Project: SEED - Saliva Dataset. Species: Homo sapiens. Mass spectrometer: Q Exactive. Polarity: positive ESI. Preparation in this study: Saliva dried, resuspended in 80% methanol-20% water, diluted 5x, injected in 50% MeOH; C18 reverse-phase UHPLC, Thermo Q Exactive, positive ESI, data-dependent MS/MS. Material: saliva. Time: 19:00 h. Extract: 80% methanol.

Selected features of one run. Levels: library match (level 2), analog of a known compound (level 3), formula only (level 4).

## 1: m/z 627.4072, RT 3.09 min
627.4077 132 C30H55N6O8+ (precursor)
423.2956 138
409.2806 484
381.2856 251
310.2117 999 C16H28N3O3+
213.1597 162 C11H21N2O2+
211.1440 844 C11H19N2O2+
197.1283 791 C10H17N2O2+
185.1647 188 C10H21N2O+
183.1492 471 C10H19N2O+
169.1334 389 C9H17N2O+
86.0965 607 C5H12N+
72.0810 193 C4H10N+
70.0654 817 C4H8N+
-> Ion C30H55N6O8+, likely [M+H]+ of C30H54N6O8; structure open. Estimated probability 1.00.

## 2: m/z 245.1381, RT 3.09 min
245.1382 683 C12H21O5+ (precursor)
227.1280 358 C12H19O4+
189.1121 824 C9H17O4+
171.1015 138 C9H15O3+
153.0910 85 C9H13O2+
135.0802 95 C9H11O+
125.0961 999 C8H13O+
107.0855 216 C8H11+
97.1012 838 C7H13+
83.0856 244 C6H11+
79.0544 104 C6H7+
67.0545 137 C5H7+
57.0340 117 C3H5O+
55.0547 219 C4H7+
-> Composition C12H21O5+; not identified further. Estimated probability 1.00.

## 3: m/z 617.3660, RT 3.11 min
537.1473 76
504.2825 139 C25H38N5O6+
418.7266 76
407.2310 646
394.0099 74
310.1742 639
213.1232 958 C10H17N2O3+
211.1444 87 C11H19N2O2+
195.1130 428 C10H15N2O2+
134.8867 71
126.0548 318 C6H8NO2+
98.0600 305 C5H8NO+
86.0964 314 C5H12N+
70.0653 999 C4H8N+
-> Ion C31H49N6O7+, likely [M+H]+ of C31H48N6O7; structure open. Estimated probability 0.98.
Structure candidates for C31H48N6O7 [M+H]+, most likely first: CC(C)CC(N)C(=O)N1CCCC1C(=O)N1CCCC1C(=O)N1CCCC1C(=O)N1CCCC1C(=O)N1CCCC1C(=O)O (23%); CCC(C)C(N)C(=O)N1CCCC1C(=O)N1CCCC1C(=O)N1CCCC1C(=O)N1CCCC1C(=O)N1CCCC1C(=O)O (in silico) (12%); other (65%)

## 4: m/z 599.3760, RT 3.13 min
385.2445 28
314.2066 23
287.1803 29
286.1757 999 C13H24N3O4+
215.1390 302 C10H19N2O3+
211.1444 312 C11H19N2O2+
197.1289 26
189.1232 136 C8H17N2O3+
187.1440 366 C9H19N2O2+
183.1492 380 C10H19N2O+
160.0362 29
86.0965 83 C5H12N+
72.0810 52 C4H10N+
70.0654 661 C4H8N+
-> Composition C28H51N6O8+; not identified further. Class: Polypeptides. Estimated probability 0.99.

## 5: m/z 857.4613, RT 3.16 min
643.3674 68
524.3078 171
425.2395 197
423.2961 77
312.1547 169 C14H22N3O5+
310.2118 415 C16H28N3O3+
215.1027 82 C9H15N2O4+
211.1442 999 C11H19N2O2+
187.1076 134 C8H15N2O3+
185.1649 100 C10H21N2O+
183.1492 625 C10H19N2O+
86.0965 121 C5H12N+
72.0811 94 C4H10N+
70.0654 692 C4H8N+
-> Ion C38H65N8O14+, likely [M+H]+ of C38H64N8O14; structure open. Estimated probability 0.98.

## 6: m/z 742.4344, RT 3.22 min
528.3391 151
524.3074 165
425.2393 220
423.2962 107
312.1547 203 C14H22N3O5+
310.2118 474 C16H28N3O3+
215.1027 105 C9H15N2O4+
211.1441 999 C11H19N2O2+
187.1076 139 C8H15N2O3+
185.1648 107 C10H21N2O+
183.1492 692 C10H19N2O+
86.0965 107 C5H12N+
72.0811 91 C4H10N+
70.0654 723 C4H8N+
-> Ion C34H60N7O11+, likely [M+H]+ of C34H59N7O11; structure open. Estimated probability 1.00.

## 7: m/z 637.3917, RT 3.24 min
524.3092 109
425.2385 223 C20H33N4O6+
423.2967 61
395.3005 53
312.1539 160
311.2155 68
310.2119 474 C16H28N3O3+
215.1025 94 C9H15N2O4+
212.1481 71
211.1441 999 C11H19N2O2+
187.1076 186 C8H15N2O3+
183.1492 691 C10H19N2O+
72.0811 82 C4H10N+
70.0654 648 C4H8N+
-> Ion C31H53N6O8+, likely [M+H]+ of C31H52N6O8; structure open. Estimated probability 0.99.

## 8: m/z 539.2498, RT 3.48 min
264.1419 67
263.1386 894 C14H19N2O3+
249.1233 103 C13H17N2O3+
231.1128 65 C13H15N2O2+
217.1333 20
204.1022 25
186.0914 33
120.0807 131 C8H10N+
102.0550 25
70.0654 999 C4H8N+
-> Composition C28H35N4O7+; not identified further. Estimated probability 0.99.

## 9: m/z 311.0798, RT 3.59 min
311.0800 999 C12H15N4O4S+ (precursor)
245.1030 172 C12H13N4O2+
230.0793 32
218.0229 110 C6H8N3O4S+
173.0582 30
157.0809 23
156.0767 734 C6H10N3O2+
156.0113 642 C6H6NO2S+
155.0687 52
154.0611 27 C6H8N3O2+
127.0501 25 C5H7N2O2+
110.0600 28 C6H8NO+
108.0443 338 C6H6NO+
92.0494 195 C6H6N+
-> [M+H]+ of Sulfadimethoxine (C12H14N4O4S); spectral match. COc1cc(NS(=O)(=O)c2ccc(N)cc2)nc(OC)n1 The isomer Sulfadoxine (COc1ncnc(NS(=O)(=O)c2ccc(N)cc2)c1OC) fits about as well.

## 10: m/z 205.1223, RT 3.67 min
205.1220 87 C13H17O2+ (precursor)
177.0910 105 C11H13O2+
164.0791 65
163.0754 999 C10H11O2+
159.1169 727 C12H15+
146.9612 43
131.0856 59 C10H11+
128.9507 53
119.0854 109 C9H11+
117.0699 220 C9H9+
113.9636 21
107.0491 335 C7H7O+
105.0701 27
91.0542 25
-> Best structure, with high confidence: 2-Hydroxyibuprofen, CC(C(=O)O)c1ccc(CC(C)(C)O)cc1 (C13H18O3, [M+H-H2O]+). Estimated probability 0.93.
Structure candidates for C13H18O3 [M+H-H2O]+, most likely first: 2-Hydroxyibuprofen, CC(C(=O)O)c1ccc(CC(C)(C)O)cc1 (93%); 1-Hydroxyibuprofen, CC(C(=O)O)c1ccc(C(O)C(C)C)cc1 (3%); other (4%)

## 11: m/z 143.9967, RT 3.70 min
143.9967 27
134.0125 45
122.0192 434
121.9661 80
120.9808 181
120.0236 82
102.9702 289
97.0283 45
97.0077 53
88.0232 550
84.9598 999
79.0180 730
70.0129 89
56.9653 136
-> No confident match or formula.

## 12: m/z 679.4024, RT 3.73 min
569.2132 79
566.6677 67
461.2758 240
348.1920 472 C18H26N3O4+
330.1146 83
261.1584 74
233.1654 142 C14H21N2O+
201.1238 689 C9H17N2O3+
173.1286 449 C8H17N2O2+
120.0807 999 C8H10N+
111.9598 59
102.8636 61
86.0965 280 C5H12N+
70.0655 77 C4H8N+
-> Ion C33H55N6O9+, likely [M+H]+ of C33H54N6O9; structure open. Estimated probability 0.98.

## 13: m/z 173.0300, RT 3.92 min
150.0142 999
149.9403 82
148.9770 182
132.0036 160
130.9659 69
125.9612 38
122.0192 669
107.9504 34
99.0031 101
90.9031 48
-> No annotation.

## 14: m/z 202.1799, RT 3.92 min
202.1801 35 C11H24NO2+ (precursor)
162.0074 155
157.1780 42
156.1748 999 C10H22N+
143.9972 36
97.1012 35
84.9597 135
83.0855 62 C6H11+
-> Ion C11H24NO2+, likely [M+H]+ of C11H23NO2; structure open. Estimated probability 0.99.
Structure candidates for C11H23NO2 [M+H]+, most likely first: 2-aminoundecanoic acid, CCCCCCCCCC(N)C(=O)O (45%); CC(C)CCCCCCC(N)C(=O)O (in silico) (7%); other (48%)

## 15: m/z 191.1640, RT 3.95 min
168.0240 187
167.9770 358
150.0144 35
147.0854 32
140.0298 191
139.9821 213
128.0193 54
116.9660 130
116.0504 26
105.9630 103
59.0496 999 C3H7O+
57.0703 245 C4H9+
-> Ion C10H23O3+, likely [M+H]+ of C10H22O3; structure open. Estimated probability 0.93.
Structure candidates for C10H22O3 [M+H]+, most likely first: 1-(1-butoxypropan-2-yloxy)propan-2-ol, CCCCOCC(C)OCC(C)O (13%); 3-(3-butoxypropoxy)propan-1-ol, CCCCOCCCOCCCO (in silico) (5%); 2-(2-butoxypropoxy)propan-1-ol, CCCCOC(C)COC(C)CO (3%); other (79%)

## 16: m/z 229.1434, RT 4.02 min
229.1430 963 C12H21O4+ (precursor)
175.1113 249 C12H15O+
165.1274 584 C11H17O+
157.1011 209 C12H13+
147.1168 999 C11H15+
133.1014 57 C10H13+
123.1167 200 C9H15+
121.1011 166 C9H13+
119.0854 163 C9H11+
105.0697 188 C8H9+
95.0856 62 C7H11+
91.0544 90 C7H7+
81.0701 304 C6H9+
67.0544 54 C5H7+
-> Level 3: C12H20O4 | [M+H]+ | FA 12:2;O2 or isomer. The places of the oxygens and of any double bond are not determined.

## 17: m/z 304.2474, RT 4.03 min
304.2474 999 C16H34NO4+ (precursor)
286.2373 32 C16H32NO3+
258.2426 174 C15H32NO2+
120.0655 76 C4H10NO3+
102.0549 722 C4H8NO2+
97.1011 38 C7H13+
95.0854 19
84.0444 20
83.0855 52 C6H11+
74.0603 280 C3H8NO+
74.0239 71 C2H4NO2+
69.0702 62 C5H9+
58.0656 302 C3H8N+
56.0499 797 C3H6N+
-> Ion C16H34NO4+, likely [M+H]+ of C16H33NO4; structure open. Estimated probability 0.83.

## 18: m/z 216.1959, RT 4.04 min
198.1847 280 C12H24NO+
181.1585 468 C12H21O+
163.1480 999 C12H19+
121.1011 210 C9H13+
107.0854 421 C8H11+
97.1011 547 C7H13+
97.0649 300 C6H9O+
95.0852 269 C7H11+
83.0857 702 C6H11+
81.0700 475 C6H9+
71.0858 184 C5H11+
69.0701 299 C5H9+
57.0704 190 C4H9+
55.0548 247 C4H7+
-> Composition C12H26NO2+; not identified further. Estimated probability 1.00.

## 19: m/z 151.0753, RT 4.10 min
151.0753 76 C9H11O2+ (precursor)
133.0653 51 C9H9O+
128.0193 60
122.0191 41
109.0648 80 C7H9O+
108.0889 44
107.0855 999 C8H11+
105.0698 133 C8H9+
100.0243 39
97.0285 80 C5H5O2+
91.0542 114 C7H7+
88.0232 169
87.0040 64
79.0182 37
-> Ion C9H11O2+, likely [M+H]+ of C9H10O2; structure open. Estimated probability 1.00.
Structure candidates for C9H10O2 [M+H]+, most likely first: 3,4-Dimethylbenzoic acid, Cc1ccc(C(=O)O)cc1C (21%); 2,3-dimethylbenzoic acid, Cc1cccc(C(=O)O)c1C (8%); 3,5-dimethylbenzoic acid, Cc1cc(C)cc(C(=O)O)c1 (8%); 2,4-dimethylbenzoic acid, Cc1ccc(C(=O)O)c(C)c1 (5%); other (58%)

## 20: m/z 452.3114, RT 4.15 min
452.3118 999 C24H42N3O5+ (precursor)
406.3065 148 C23H40N3O3+
343.0185 22
270.8909 20
182.0231 16
156.0768 272 C6H10N3O2+
112.0871 29 C5H10N3+
110.0711 326 C5H8N3+
85.1013 36 C6H13+
85.0842 18
-> Ion C24H42N3O5+, likely [M+H]+ of C24H41N3O5; structure open. Estimated probability 0.93.
Structure candidates for C24H41N3O5 [M+H]+, most likely first: O=C(O)CCCCCCCCCCCCCCCCC(=O)NC(Cc1cnc[nH]1)C(=O)O (in silico) (12%); O=C(CCCCCCCC1OC1CCCCCCCCO)NC(Cc1cnc[nH]1)C(=O)O (in silico) (4%); other (84%)

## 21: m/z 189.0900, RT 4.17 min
189.0909 975 C12H13O2+ (precursor)
179.7837 59
177.8967 52
166.9873 108
166.0287 70
161.0960 633 C11H13O+
143.0856 296 C11H11+
133.0647 999 C9H9O+
106.9629 79
105.0706 50 C8H9+
88.9525 357
64.9512 51
-> Composition C12H13O2+; not identified further. Estimated probability 1.00.

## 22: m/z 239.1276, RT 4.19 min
163.0754 999 C10H11O2+
109.0631 26
105.0334 960 C7H5O+
89.0597 154 C4H9O2+
82.0650 24
59.0495 47 C3H7O+
-> Ion C13H19O4+, likely [M+H]+ of C13H18O4; structure open. Estimated probability 0.98.
Structure candidates for C13H18O4 [M+H]+, most likely first: 2-[2-(2-methoxyethoxy)ethoxy]-1-phenylethanone, COCCOCCOCC(=O)c1ccccc1 (14%); 1-(2-hydroxypropoxy)propan-2-yl benzoate, CC(O)COCC(C)OC(=O)c1ccccc1 (9%); other (77%)

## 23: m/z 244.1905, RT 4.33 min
227.1837 67
226.2168 56
226.1803 999 C13H24NO2+
198.1854 61 C12H24NO+
181.1588 78 C12H21O+
180.1747 352 C12H22N+
173.1325 52 C13H17+
163.1482 181 C12H19+
121.1012 80 C9H13+
107.0855 82 C8H11+
97.1012 73 C7H13+
95.0855 96 C7H11+
83.0856 108 C6H11+
81.0700 116 C6H9+
-> Ion C13H26NO3+, likely [M+H]+ of C13H25NO3; structure open. Estimated probability 0.99.
Structure candidates for C13H25NO3 [M+H]+, most likely first: 13-amino-13-oxotridecanoic acid, NC(=O)CCCCCCCCCCCC(=O)O (in silico) (21%); other (79%)

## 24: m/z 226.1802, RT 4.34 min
226.1803 999 C13H24NO2+ (precursor)
181.1587 130 C12H21O+
180.1747 753 C12H22N+
163.1482 369 C12H19+
162.0075 138
121.1012 203 C9H13+
107.0855 235 C8H11+
97.1012 219 C7H13+
97.0649 123 C6H9O+
95.0855 279 C7H11+
93.0699 133 C7H9+
83.0857 337 C6H11+
81.0700 339 C6H9+
69.0702 125 C5H9+
-> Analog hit: FA 13:1;O2 | [M+H-H2O]+ | delta -0.9840 | +HN -O. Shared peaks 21, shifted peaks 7. Ion formula C13H24NO2+. Most simply O replaced by NH (such as acid to amide), position undetermined. The scaffold is a hypothesis. Possibly an in-source product of 23.

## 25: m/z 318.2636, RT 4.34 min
318.2652 999 C17H36NO4+ (precursor)
272.2563 124
102.0550 657 C4H8NO2+
84.0450 64 C4H6NO+
74.0602 276 C3H8NO+
60.0149 55
58.0656 306 C3H8N+
56.0500 869 C3H6N+
-> Ion C17H36NO4+, likely [M+H]+ of C17H35NO4; structure open. Class: Carboxylic acids and derivatives. Estimated probability 0.99.

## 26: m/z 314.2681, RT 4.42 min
314.2696 39 C18H36NO3+ (precursor)
294.7682 34
222.9446 37
200.1648 573 C11H22NO2+
182.1544 396 C11H20NO+
149.0599 259
121.1009 30
114.1278 999 C7H16N+
100.1123 44 C6H14N+
85.0286 68 C4H5O2+
84.0809 41 C5H10N+
81.0697 42 C6H9+
72.0811 37
63.9239 25
-> Composition C18H36NO3+; not identified further. Estimated probability 0.99.

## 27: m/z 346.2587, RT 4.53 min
346.2593 537 C18H36NO5+ (precursor)
328.2475 515 C18H34NO4+
302.9336 40
300.2530 152 C17H34NO3+
282.2429 162 C17H32NO2+
217.2274 38
139.1106 38
133.8208 38
120.0658 36
102.0549 536 C4H8NO2+
74.0603 218 C3H8NO+
69.0704 36
58.0656 217 C3H8N+
56.0500 999 C3H6N+
-> Ion C18H36NO5+, likely [M+H]+ of C18H35NO5; structure open. Estimated probability 0.94.

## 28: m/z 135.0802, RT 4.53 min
135.0807 60 C9H11O+ (precursor)
109.0647 62 C7H9O+
108.0888 57
107.0855 999 C8H11+
105.0695 45 C8H9+
100.0063 35
91.0541 144 C7H7+
84.9597 41
79.0544 48 C6H7+
71.0293 57
-> Composition C9H11O+; not identified further. Estimated probability 1.00.

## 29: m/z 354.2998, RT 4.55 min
354.3008 480 C21H40NO3+ (precursor)
308.8989 178
253.0891 32
187.1534 33
186.1488 999 C10H20NO2+
179.8626 33
168.1383 363 C10H18NO+
126.0531 33
-> Composition C21H40NO3+; not identified further. Estimated probability 0.97.

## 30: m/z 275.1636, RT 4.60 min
275.1636 999 C17H23O3+ (precursor)
230.1624 33
229.1589 326 C16H21O+
210.9507 54
173.0963 163 C12H13O+
161.0956 31 C11H13O+
159.0803 129 C11H11O+
147.0804 375 C10H11O+
133.0647 137 C9H9O+
121.0636 31
109.1012 57 C8H13+
107.0492 58 C7H7O+
97.0648 33 C6H9O+
83.0856 42 C6H11+
-> Composition C17H23O3+; not identified further. Estimated probability 1.00.

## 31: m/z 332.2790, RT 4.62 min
332.2791 999 C18H38NO4+ (precursor)
286.2734 159 C17H36NO2+
149.0598 73
120.0654 87 C4H10NO3+
102.0549 683 C4H8NO2+
97.1010 48 C7H13+
95.0854 49 C7H11+
84.0443 37 C4H6NO+
83.0856 47 C6H11+
74.0603 289 C3H8NO+
74.0238 79 C2H4NO2+
69.0702 45 C5H9+
58.0656 303 C3H8N+
56.0499 915 C3H6N+
-> Ion C18H38NO4+, likely [M+H]+ of C18H37NO4; structure open. Estimated probability 0.87.

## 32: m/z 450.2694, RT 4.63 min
415.2326 503 C21H35O8+
397.2193 114
303.3691 60
245.1380 510 C12H21O5+
227.1278 999 C12H19O4+
225.8600 64
189.1121 475 C9H17O4+
187.1519 96
186.1490 351 C10H20NO2+
168.1377 111 C10H18NO+
137.0596 112 C8H9O2+
125.0962 572 C8H13O+
107.0851 63 C8H11+
97.1012 283 C7H13+
-> Composition C21H40NO9+; not identified further. Estimated probability 1.00.

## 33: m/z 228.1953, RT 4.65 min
212.0657 643
181.9508 466
175.1480 496 C13H19+
163.9400 681
128.9503 409
119.9752 391
119.0854 220 C9H11+
109.1011 911 C8H13+
97.1013 424 C7H13+
95.0855 999 C7H11+
83.0855 473 C6H11+
81.0700 455 C6H9+
69.0703 210 C5H9+
55.9348 193
-> Composition C13H26NO2+; not identified further. Estimated probability 1.00.
